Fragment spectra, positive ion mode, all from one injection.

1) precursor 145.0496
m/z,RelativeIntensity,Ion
85.0286,100,C4H5O2+ (loss of C2H4O2)
97.0285,27,C5H5O2+ (loss of CH4O2)
69.0339,24,C4H5O+ (loss of C2H4O3)
99.0441,22,C5H7O2+ (loss of CH2O2)
61.0289,13,C2H5O2+ (loss of C4H4O2)
127.0390,11,C6H7O3+ (loss of H2O)
81.0337,10,C5H5O+ (loss of CH2O2 + H2O)
57.0340,10,C3H5O+ (loss of C3H4O3)
109.0285,10,C6H5O2+ (loss of 2 H2O)
84.0446,9,
130.0500,8,
71.0495,7,C4H7O+ (loss of C2H2O3)
55.0184,7,C3H3O+ (loss of C3H6O3)
145.0496,5,precursor
Best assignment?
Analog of 1,6-anhydro-b-glucose (OC1C2COC(O2)C(O)C1O); mass difference -18.0106, -H2O. (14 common, 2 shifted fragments) That gives C6H9O4+. Probably water lost: an anhydro form, or an in-source dehydration ion of the same compound; the site is not known. Treat the relationship as a lead only. tR 13 s.

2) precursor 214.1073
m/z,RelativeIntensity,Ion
196.0969,100,C10H14NO3+ (loss of H2O)
150.0914,93,C9H12NO+ (loss of CH2O2 + H2O)
81.0337,93,C5H5O+
80.0497,72,C5H6N+
214.1074,50,precursor
88.0758,25,C4H10NO+
178.0863,23,C10H12NO2+ (loss of 2 H2O)
87.0443,19,C4H7O2+
160.0755,16,C10H10NO+ (loss of 3 H2O)
186.0791,16,
188.0706,15,
137.0710,14,
110.0601,14,C6H8NO+
95.0855,13,C7H11+
107.0856,12,C8H11+
86.0601,11,C4H8NO+
168.1018,11,C9H14NO2+ (loss of CH2O2)
197.0709,10,
172.1700,9,
79.0544,9,C6H7+
84.9598,8,
97.0650,8,C6H9O+
151.0946,8,
112.0758,8,C6H10NO+
121.0761,8,
140.9013,8,
195.0770,7,
187.0869,7,
137.0601,7,C8H9O2+ (loss of C2H7NO2)
149.0703,7,
91.8914,7,
95.0492,7,C6H7O+
82.0652,7,C5H8N+
209.9138,7,
99.0440,7,C5H7O2+
169.0760,7,
What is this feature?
Likely formula C10H15NO4 ([M+H]+, ion C10H16NO4+). tR 52 s.

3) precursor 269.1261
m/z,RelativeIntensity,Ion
210.0526,100,C11H9NNaO2+ (loss of C3H9N)
182.0577,73,C10H9NNaO+ (loss of C4H9NO)
269.1263,37,precursor
211.0564,10,
183.0610,8,
Best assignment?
Ion formula C14H18N2NaO2+; adduct and structure open. This ion alone may not settle the call. tR 68 s.

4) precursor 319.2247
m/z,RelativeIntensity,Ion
319.2247,100,precursor
129.0547,16,C6H9O3+
109.1014,8,C8H13+
91.8926,8,
211.1333,7,C12H19O3+
99.9506,6,
57.0704,6,C4H9+
91.8902,6,
90.9768,6,
What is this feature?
Ion formula C18H32NaO3+; adduct and structure open. This ion alone may not settle the call. tR 334 s.

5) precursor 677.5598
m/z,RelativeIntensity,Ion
184.0735,100,C5H15NO4P+
91.8913,17,
86.0966,13,C5H12N+
535.6951,5,
651.1488,5,
185.0770,5,
81.9182,4,
Which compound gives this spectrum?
[M+H]+ of SM 32:0;O2, C37H77N2O6P (rule-based lipid annotation). Only the total of carbons and double bonds is known. tR 364 s.

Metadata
Sample origin: Homo sapiens
Acquired on: Q Exactive
Study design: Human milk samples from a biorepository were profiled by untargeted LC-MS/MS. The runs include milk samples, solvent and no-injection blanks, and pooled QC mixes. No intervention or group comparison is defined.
Material: human milk
Tags: Human milk, Breastmilk
